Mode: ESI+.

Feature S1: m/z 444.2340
(116.0707 12.6) [C5H10NO2+]  (215.1391 13.6) [C10H19N2O3+]  (252.1234 12.0) [C13H18NO4+]  (267.1339 12.9) [C13H19N2O4+]  (270.1338 31.4) [C13H20NO5+]  (285.1448 12.2) [C13H21N2O5+]  (295.1290 11.5) [C14H19N2O5+]  (398.2289 100.0) [C19H32N3O6+]  (399.2318 12.0)  (444.2346 43.5) [C20H34N3O8+ precursor]
Assignment: C20H34N3O8+; most likely C20H33N3O8 as [M+H]+. No structure assigned. Class: Carboxylic acids and derivatives. Elutes at 2.5 min.

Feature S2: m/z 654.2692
(110.0713 3.7) [C5H8N3+]  (120.0808 2.9) [C8H10N+]  (471.1779 3.4)  (537.2241 10.8)  (554.1683 3.1) [C26H25FN5O8+]  (554.2523 3.9)  (591.2354 3.1) [C30H32FN6O6+]  (619.2307 3.7) [C31H32FN6O7+]  (636.2556 7.3) [C31H35FN7O7+]  (654.2673 100.0) [C31H37FN7O8+ precursor]
Assignment: C31H37FN7O8+ fits the precursor and fragments; [M+H]+ of C31H36FN7O8. Structure not assigned. Elutes at 2.6 min.

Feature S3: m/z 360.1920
(116.0707 17.8) [C5H10NO2+]  (120.0808 6.6) [C8H10N+]  (183.1129 6.4) [C9H15N2O2+]  (201.1234 41.1) [C9H17N2O3+]  (217.1337 100.0) [C13H17N2O+]  (218.1373 6.8)  (229.1185 12.7) [C10H17N2O4+]  (245.1286 35.1) [C14H17N2O2+]  (247.1290 8.1)  (263.1392 16.3) [C14H19N2O3+]
Assignment: C19H26N3O4+; most likely C19H25N3O4 as [M+H]+. No structure assigned. Class: Polypeptides. Elutes at 2.6 min.
Candidates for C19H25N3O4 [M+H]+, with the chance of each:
- Pro-Phe-Pro, O=C(NC(Cc1ccccc1)C(=O)N1CCCC1C(=O)O)C1CCCN1: 0.46
- Phe-Pro-Pro, NC(Cc1ccccc1)C(=O)N1CCCC1C(=O)N1CCCC1C(=O)O: 0.19
- not listed: 0.35

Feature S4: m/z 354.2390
(167.1544 100.0) [C10H19N2+]  (168.1577 6.3)  (195.1493 82.4) [C11H19N2O+]  (196.1527 5.9)  (223.1443 78.7) [C12H19N2O2+]  (224.1478 6.1)  (257.1861 23.8) [C13H25N2O3+]  (354.2390 15.3) [C18H32N3O4+ precursor]
Assignment: C18H32N3O4+; most likely C18H31N3O4 as [M+H]+. No structure assigned. Elutes at 2.7 min.

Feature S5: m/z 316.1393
(132.1020 60.5) [C6H14NO2+]  (139.0390 50.1) [C7H7O3+]  (140.0707 16.2) [C7H10NO2+]  (157.1338 13.5)  (167.0340 32.2) [C8H7O4+]  (214.0712 13.3) [C9H12NO5+]  (234.1127 16.6) [C13H16NO3+]  (252.1233 100.0) [C13H18NO4+]  (253.1549 20.5)  (270.1341 23.7) [C13H20NO5+]
Assignment: C14H22NO7+; most likely C14H21NO7 as [M+H]+. No structure assigned. Class: Carboxylic acids and derivatives. Elutes at 2.7 min.

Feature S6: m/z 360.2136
(116.0706 16.1) [C5H10NO2+]  (132.1020 18.6) [C6H14NO2+]  (183.1130 9.1) [C9H15N2O2+]  (201.1234 92.6) [C9H17N2O3+]  (211.1078 11.5) [C10H15N2O3+]  (217.1337 100.0) [C13H17N2O+]  (218.1372 10.0)  (229.1184 11.3) [C10H17N2O4+]  (245.1286 35.7) [C14H17N2O2+]  (263.1392 10.4) [C14H19N2O3+]
Assignment: C16H30N3O6+; most likely C16H29N3O6 as [M+H]+. No structure assigned. Elutes at 2.7 min.

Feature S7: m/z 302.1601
(103.0391 36.3) [C4H7O3+]  (114.0551 23.0) [C5H8NO2+]  (115.0391 6.0) [C5H7O3+]  (144.0657 9.3) [C6H10NO3+]  (182.1177 58.7) [C10H16NO2+]  (188.1283 13.3) [C9H18NO3+]  (189.0758 9.4) [C8H13O5+]  (200.1283 13.1) [C10H18NO3+]  (284.1496 8.8) [C14H22NO5+]  (302.1601 100.0) [C14H24NO6+ precursor]
Assignment: Composition C14H24NO6+; not identified further. Elutes at 2.8 min.

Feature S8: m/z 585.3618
(168.1021 16.7) [C9H14NO2+]  (183.1130 13.1) [C9H15N2O2+]  (185.1287 13.3) [C9H17N2O2+]  (197.0922 9.4)  (201.1236 35.9) [C9H17N2O3+]  (267.1343 43.8) [C13H19N2O4+]  (285.1448 13.7) [C13H21N2O5+]  (385.2451 100.0) [C18H33N4O5+]  (386.2484 12.7)  (585.3619 77.0) [C27H49N6O8+ precursor]
Assignment: Level 3: C27H48N6O8 | [M+H]+ | dehydroxynocardamine or isomer | C1(=O)CCC(=O)NCCCCCN(O)C(=O)CCC(=O)NCCCCCNC(=O)CCC(=O)NCCCCCN1O. Elutes at 2.8 min.

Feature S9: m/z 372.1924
(128.0707 24.3) [C6H10NO2+]  (132.0809 24.9) [C9H10N+]  (201.1387 100.0) [C13H17N2+]  (202.1423 7.6)  (208.1335 8.4) [C12H18NO2+]  (229.1338 52.3) [C14H17N2O+]  (252.1234 12.0) [C13H18NO4+]  (257.1288 56.9) [C15H17N2O2+]  (275.1393 28.2) [C15H19N2O3+]  (372.1920 9.9) [C20H26N3O4+ precursor]
Assignment: C20H26N3O4+; most likely C20H25N3O4 as [M+H]+. No structure assigned. Class: Carboxylic acids and derivatives. Elutes at 2.9 min.

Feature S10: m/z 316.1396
(132.1020 61.5) [C6H14NO2+]  (139.0390 23.9) [C7H7O3+]  (140.0707 17.4) [C7H10NO2+]  (167.0341 19.1) [C8H7O4+]  (184.0606 22.0) [C8H10NO4+]  (185.0447 12.1) [C8H9O5+]  (202.0711 15.7) [C8H12NO5+]  (252.1232 100.0) [C13H18NO4+]  (270.1339 98.8) [C13H20NO5+]  (298.1288 18.5) [C14H20NO6+]
Assignment: C14H22NO7+; most likely C14H21NO7 as [M+H]+. No structure assigned. Class: Carboxylic acids and derivatives. Elutes at 2.9 min.

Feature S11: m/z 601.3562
(154.0862 6.8) [C8H12NO2+]  (165.1022 8.4) [C9H13N2O+]  (166.0863 14.0) [C9H12NO2+]  (183.1128 15.6) [C9H15N2O2+]  (201.1232 100.0) [C9H17N2O3+]  (283.1288 15.4) [C13H19N2O5+]  (301.1394 7.1) [C13H21N2O6+]  (401.2395 84.2) [C18H33N4O6+]  (402.2426 11.5)  (601.3555 31.3) [C27H49N6O9+ precursor]
Assignment: [M+H]+, C27H48N6O9, O=C1CCC(=O)N(O)CCCCCNC(=O)CCC(=O)N(O)CCCCCNC(=O)CCC(=O)N(O)CCCCCN1, deferrioxamine E [level 2]. Class: Phenylpropanoids and polyketides / Macrolactams. Elutes at 2.9 min.

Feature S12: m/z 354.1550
(103.0390 9.6) [C4H7O3+]  (115.0390 5.7) [C5H7O3+]  (120.0808 100.0) [C8H10N+]  (189.0758 10.5) [C8H13O5+]  (216.1021 37.7) [C13H14NO2+]  (218.1025 5.3) [C9H16NO5+]  (222.1126 10.7) [C12H16NO3+]  (234.1126 12.7) [C13H16NO3+]  (244.0970 11.7) [C14H14NO3+]  (336.1443 47.3) [C17H22NO6+]
Assignment: C17H24NO7+; most likely C17H23NO7 as [M+H]+. No structure assigned. Class: Carboxylic acids and derivatives. Elutes at 2.9 min.

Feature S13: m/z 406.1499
(120.0809 100.0) [C8H10N+]  (166.0864 8.2) [C9H12NO2+]  (188.0708 8.2) [C11H10NO2+]  (205.0974 7.5)  (214.0713 9.5) [C9H12NO5+]  (222.1125 7.7) [C12H16NO3+]  (242.0662 22.6) [C10H12NO6+]  (268.0969 13.1) [C16H14NO3+]  (286.1076 12.2) [C16H16NO4+]  (406.1501 9.8) [C20H24NO8+ precursor]
Assignment: Tentative composition C20H24NO8+. Elutes at 3.0 min.

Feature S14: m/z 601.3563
(154.0863 6.8) [C8H12NO2+]  (165.1024 8.6) [C9H13N2O+]  (166.0863 14.2) [C9H12NO2+]  (183.1129 14.8) [C9H15N2O2+]  (201.1234 100.0) [C9H17N2O3+]  (283.1290 16.1) [C13H19N2O5+]  (301.1395 7.2) [C13H21N2O6+]  (401.2397 85.6) [C18H33N4O6+]  (402.2430 12.3)  (601.3560 32.7) [C27H49N6O9+ precursor]
Assignment: [M+H]+, C27H48N6O9, O=C1CCC(=O)N(O)CCCCCNC(=O)CCC(=O)N(O)CCCCCNC(=O)CCC(=O)N(O)CCCCCN1, deferrioxamine E [level 2] Stereochemistry is not determined. Elutes at 3.0 min.

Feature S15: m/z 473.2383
(148.0605 33.4) [C5H10NO4+]  (158.0966 100.0) [C11H12N+]  (185.1075 62.9) [C12H13N2+]  (186.1122 18.0)  (196.0758 37.4) [C13H10NO+]  (212.0918 21.3) [C10H14NO4+]  (214.1075 27.6) [C10H16NO4+]  (261.1448 35.0) [C11H21N2O5+]  (298.1917 68.3) [C18H24N3O+]  (326.1870 17.9) [C19H24N3O2+]
Assignment: C24H33N4O6+; most likely C24H32N4O6 as [M+H]+. No structure assigned. Elutes at 3.0 min.

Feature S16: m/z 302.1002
(142.0630 5.8) [C8H9NNa+]  (155.0316 22.1) [C5H8NaO4+]  (182.1176 6.9) [C10H16NO2+]  (188.0684 55.7) [C9H11NNaO2+]  (210.1125 6.5) [C11H16NO3+]  (221.0124 13.9)  (239.1392 5.4)  (256.1184 6.8)  (257.0602 3.9)  (302.1002 100.0) [C14H17NNaO5+ precursor]
Assignment: C14H17NNaO5+; most likely C14H17NO5 as [M+Na]+. No structure assigned. Class: Carboxylic acids and derivatives. Elutes at 3.0 min.

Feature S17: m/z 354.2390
(120.0808 8.6) [C8H10N+]  (167.1544 100.0) [C10H19N2+]  (168.1577 6.6)  (195.1493 65.1) [C11H19N2O+]  (196.1526 5.5)  (201.1234 10.4) [C9H17N2O3+]  (223.1443 84.8) [C12H19N2O2+]  (224.1479 7.0)  (257.1861 36.7) [C13H25N2O3+]  (354.2390 27.3) [C18H32N3O4+ precursor]
Assignment: C18H32N3O4+; most likely C18H31N3O4 as [M+H]+. No structure assigned. Class: Carboxylic acids and derivatives. Elutes at 3.0 min.

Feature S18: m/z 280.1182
(115.0391 14.3) [C5H7O3+]  (120.0809 93.2) [C8H10N+]  (121.0842 3.9)  (131.0493 5.0) [C9H7O+]  (166.0865 44.5) [C9H12NO2+]  (216.1022 100.0) [C13H14NO2+]  (217.1056 7.1)  (234.1129 6.0) [C13H16NO3+]  (244.0972 15.9) [C14H14NO3+]  (262.1077 18.1) [C14H16NO4+]
Assignment: C14H18NO5+; most likely C14H17NO5 as [M+H]+. No structure assigned. Class: Carboxylic acids and derivatives. Elutes at 3.1 min.
Candidates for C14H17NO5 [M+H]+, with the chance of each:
- 5-[[(1S)-1-carboxy-2-phenylethyl]amino]-5-oxopentanoic acid, O=C(O)CCCC(=O)NC(Cc1ccccc1)C(=O)O: 0.14
- CC(CC(=O)NC(Cc1ccccc1)C(=O)O)C(=O)O (in silico): 0.04
- CC(CC(=O)O)C(=O)NC(Cc1ccccc1)C(=O)O (in silico): 0.04
- not listed: 0.78

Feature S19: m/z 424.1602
(120.0809 100.0) [C8H10N+]  (139.0391 8.8) [C7H7O3+]  (166.0865 10.4) [C9H12NO2+]  (222.1127 12.0) [C12H16NO3+]  (242.1178 15.5) [C15H16NO2+]  (268.0971 14.3)  (270.1129 8.6) [C16H16NO3+]  (286.1077 29.9) [C16H16NO4+]  (314.1026 8.5) [C17H16NO5+]  (406.1499 28.6) [C20H24NO8+]
Assignment: C20H26NO9+; most likely C20H25NO9 as [M+H]+. No structure assigned. Class: Carboxylic acids and derivatives. Elutes at 3.1 min.

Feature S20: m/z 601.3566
(100.0394 6.6) [C4H6NO2+]  (165.1025 8.2) [C9H13N2O+]  (166.0864 13.6) [C9H12NO2+]  (183.1130 14.7) [C9H15N2O2+]  (201.1235 100.0) [C9H17N2O3+]  (283.1292 16.3) [C13H19N2O5+]  (301.1397 6.9) [C13H21N2O6+]  (401.2400 88.1) [C18H33N4O6+]  (402.2432 11.7)  (601.3563 35.7) [C27H49N6O9+ precursor]
Assignment: Neutral formula C27H48N6O9 ([M+H]+); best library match deferrioxamine E, SMILES O=C1CCC(=O)N(O)CCCCCNC(=O)CCC(=O)N(O)CCCCCNC(=O)CCC(=O)N(O)CCCCCN1. No standard was run, so an isomer is possible. Belongs to Phenylpropanoids and polyketides > Macrolactams. Elutes at 3.1 min.

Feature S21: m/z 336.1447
(103.0391 17.0) [C4H7O3+]  (115.0391 6.3) [C5H7O3+]  (120.0809 100.0) [C8H10N+]  (166.0865 6.4) [C9H12NO2+]  (216.1022 69.8) [C13H14NO2+]  (217.1057 6.3)  (222.1128 16.1) [C12H16NO3+]  (244.0972 23.2) [C14H14NO3+]  (318.1340 6.2) [C17H20NO5+]  (336.1446 53.2) [C17H22NO6+ precursor]
Assignment: Composition C17H22NO6+; not identified further. Elutes at 3.1 min.

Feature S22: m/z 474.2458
(148.0605 34.9) [C5H10NO4+]  (199.1806 24.9) [C11H23N2O+]  (200.1282 53.8) [C10H18NO3+]  (212.0920 74.7) [C10H14NO4+]  (214.1076 32.1) [C10H16NO4+]  (228.1233 79.5) [C11H18NO4+]  (244.0818 51.2) [C10H14NO6+]  (247.1292 100.0) [C10H19N2O5+]  (297.1447 26.2) [C14H21N2O5+]  (311.1601 23.3) [C15H23N2O5+]
Assignment: C21H36N3O9+; most likely C21H35N3O9 as [M+H]+. No structure assigned. Elutes at 3.1 min.

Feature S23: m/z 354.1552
(103.0390 9.4) [C4H7O3+]  (115.0390 6.6) [C5H7O3+]  (120.0808 100.0) [C8H10N+]  (189.0758 10.1) [C8H13O5+]  (216.1021 48.6) [C13H14NO2+]  (222.1126 10.7) [C12H16NO3+]  (234.1127 11.2) [C13H16NO3+]  (244.0970 17.9) [C14H14NO3+]  (262.1076 6.1) [C14H16NO4+]  (336.1444 50.1) [C17H22NO6+]
Assignment: C17H24NO7+; most likely C17H23NO7 as [M+H]+. No structure assigned. Elutes at 3.1 min.

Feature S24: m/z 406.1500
(120.0809 100.0) [C8H10N+]  (169.0860 14.4) [C9H13O3+]  (222.1132 14.5) [C12H16NO3+]  (242.1178 21.0) [C15H16NO2+]  (246.1240 14.1)  (263.1395 16.0)  (268.0971 21.1) [C16H14NO3+]  (286.1077 35.4) [C16H16NO4+]  (291.1342 24.8)  (406.1492 24.6) [C20H24NO8+ precursor]
Assignment: Composition C20H24NO8+; not identified further. Elutes at 3.1 min.

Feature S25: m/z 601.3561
(154.0864 7.5) [C8H12NO2+]  (165.1025 7.8) [C9H13N2O+]  (166.0864 13.6) [C9H12NO2+]  (183.1131 14.2) [C9H15N2O2+]  (201.1235 100.0) [C9H17N2O3+]  (263.1393 8.6)  (283.1291 14.2) [C13H19N2O5+]  (401.2400 85.3) [C18H33N4O6+]  (402.2435 11.0)  (601.3563 34.8) [C27H49N6O9+ precursor]
Assignment: Neutral formula C27H48N6O9 ([M+H]+); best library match deferrioxamine E, SMILES O=C1CCC(=O)N(O)CCCCCNC(=O)CCC(=O)N(O)CCCCCNC(=O)CCC(=O)N(O)CCCCCN1. Elutes at 3.2 min.

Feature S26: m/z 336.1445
(103.0391 19.4) [C4H7O3+]  (115.0755 7.3) [C6H11O2+]  (120.0809 100.0) [C8H10N+]  (123.0806 7.3) [C8H11O+]  (181.0862 9.1) [C10H13O3+]  (189.0760 7.9) [C8H13O5+]  (216.1023 87.5) [C13H14NO2+]  (222.1128 18.8) [C12H16NO3+]  (244.0972 26.0) [C14H14NO3+]  (336.1447 58.6) [C17H22NO6+ precursor]
Assignment: Composition C17H22NO6+; not identified further. Elutes at 3.2 min.

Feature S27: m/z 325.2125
(138.0915 3.2) [C8H12NO+]  (154.0739 6.4) [C7H10N2O2+•]  (166.0866 2.1) [C9H12NO2+]  (184.0971 3.2) [C9H14NO3+]  (210.1366 7.7) [C11H18N2O2+•]  (212.0921 6.1) [C10H14NO4+]  (279.1708 0.9) [C15H23N2O3+]  (279.2071 10.9) [C16H27N2O2+]  (280.2110 1.3)  (325.2127 100.0) [C17H29N2O4+ precursor]
Assignment: Composition C17H29N2O4+; not identified further. Class: Carboxylic acids and derivatives. Elutes at 3.2 min.

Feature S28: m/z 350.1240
(120.0809 100.0) [C8H10N+]  (139.0391 9.1) [C7H7O3+]  (140.0708 4.6) [C7H10NO2+]  (166.0865 31.8) [C9H12NO2+]  (167.0341 6.4) [C8H7O4+]  (185.0446 8.0) [C8H9O5+]  (258.1128 4.7) [C15H16NO3+]  (268.0971 7.0) [C16H14NO3+]  (286.1077 29.2) [C16H16NO4+]  (304.1183 33.1) [C16H18NO5+]
Assignment: C17H20NO7+; most likely C17H19NO7 as [M+H]+. No structure assigned. Class: Carboxylic acids and derivatives. Elutes at 3.3 min.

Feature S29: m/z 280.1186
(115.0391 13.0) [C5H7O3+]  (120.0809 93.2) [C8H10N+]  (121.0842 4.1)  (131.0493 5.3) [C9H7O+]  (166.0864 42.7) [C9H12NO2+]  (216.1022 100.0) [C13H14NO2+]  (217.1056 6.8)  (234.1128 5.3) [C13H16NO3+]  (244.0971 15.9) [C14H14NO3+]  (262.1077 16.6) [C14H16NO4+]
Assignment: Composition C14H18NO5+; not identified further. Class: Carboxylic acids and derivatives. Elutes at 3.3 min.

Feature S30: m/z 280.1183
(115.0391 7.3) [C5H7O3+]  (120.0809 100.0) [C8H10N+]  (121.0842 9.3)  (166.0864 24.2) [C9H12NO2+]  (216.1022 58.1)  (217.1055 3.3)  (234.1128 3.7) [C13H16NO3+]  (244.0971 8.5)  (262.1077 10.7)
Assignment: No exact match. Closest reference: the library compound, CCC(=O)NC(Cc1ccccc1)C(=O)O ([M+H]+ 222.1125), shifted by +58.0055 (+C2H2O2). Ion C14H18NO5+, neutral C14H17NO5. The formula is firmer than the structure. Elutes at 3.4 min.

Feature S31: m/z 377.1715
(116.0707 21.2) [C5H10NO2+]  (120.0809 24.0) [C8H10N+]  (166.0865 7.0) [C9H12NO2+]  (184.0970 60.2) [C9H14NO3+]  (212.0919 100.0) [C10H14NO4+]  (216.1021 11.5) [C13H14NO2+]  (229.1549 16.2) [C11H21N2O3+]  (262.1077 10.1) [C14H16NO4+]  (359.1605 46.3) [C19H23N2O5+]  (360.1638 7.2)
Assignment: C19H25N2O6+; most likely C19H24N2O6 as [M+H]+. No structure assigned. Elutes at 3.5 min.

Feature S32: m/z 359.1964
(132.1020 5.7) [C6H14NO2+]  (154.0738 5.8) [C7H10N2O2+•]  (182.1177 4.0) [C10H16NO2+]  (200.1282 33.2) [C10H18NO3+]  (212.0918 4.5) [C10H14NO4+]  (228.1235 5.7) [C11H18NO4+]  (244.1209 7.6) [C14H16N2O2+•]  (297.1124 5.4)  (313.1914 10.6) [C19H25N2O2+]  (359.1968 100.0) [C20H27N2O4+ precursor]
Assignment: C20H27N2O4+; most likely C20H26N2O4 as [M+H]+. No structure assigned. Elutes at 3.7 min.

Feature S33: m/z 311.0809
(108.0444 7.5) [C6H6NO+]  (155.0691 1.4)  (156.0115 32.9) [C6H6NO2S+ from *S(=O)(=O)c1ccc(N)cc1]  (156.0770 32.6) [C6H10N3O2+ from *Nc1cc(OC)nc(OC)n1]  (157.0153 1.4)  (180.1019 1.2)  (218.0233 8.3) [C6H8N3O4S+ from *S(=O)(=O)Nc1cc(OC)nc(OC)n1]  (245.1035 15.4) [C12H13N4O2+]  (246.1075 1.0)  (311.0811 100.0) [C12H15N4O4S+ precursor]
Assignment: C12H14N4O4S, seen as [M+H]+. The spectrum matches Sulfadimethoxine, COc1cc(NS(=O)(=O)c2ccc(N)cc2)nc(OC)n1 (MSI level 2). No standard was run, so an isomer is possible. (Benzenoids / Benzene and substituted derivatives). Elutes at 3.9 min.

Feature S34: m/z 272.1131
(113.0234 9.9) [C5H5O3+]  (132.1020 7.3) [C6H14NO2+]  (158.0450 17.6) [C6H8NO4+]  (164.1072 4.3) [C10H14NO+]  (180.1021 23.6) [C10H14NO2+]  (182.1177 7.3) [C10H16NO2+]  (208.0970 23.2) [C11H14NO3+]  (226.1077 100.0) [C11H16NO4+]  (227.1111 5.9)  (272.1132 5.3) [C12H18NO6+ precursor]
Assignment: C12H18NO6+; most likely C12H17NO6 as [M+H]+. No structure assigned. Class: Carboxylic acids and derivatives. Elutes at 4.1 min.

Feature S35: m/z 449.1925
(120.0809 69.2) [C8H10N+]  (238.1077 88.7) [C12H16NO4+]  (284.1132 65.7) [C13H18NO6+]  (285.1239 46.5) [C16H17N2O3+]  (289.1549 100.0) [C16H21N2O3+]  (335.1605 79.7) [C17H23N2O5+]  (339.1710 47.3) [C20H23N2O3+]  (385.1764 90.9) [C21H25N2O5+]  (403.1869 44.8) [C21H27N2O6+]  (431.1812 24.8) [C22H27N2O7+]
Assignment: C22H29N2O8+; most likely C22H28N2O8 as [M+H]+. No structure assigned. Elutes at 4.1 min.

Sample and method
Sample origin: Streptomyces sp. YR375
MS platform: Q Exactive
Extract: methanol-water (1:1)
Strain: Streptomyces sp. YR375
Material: culture supernatant
Medium: R2A
Method: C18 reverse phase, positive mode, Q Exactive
Data set: Populus trees 153 microbial isolates
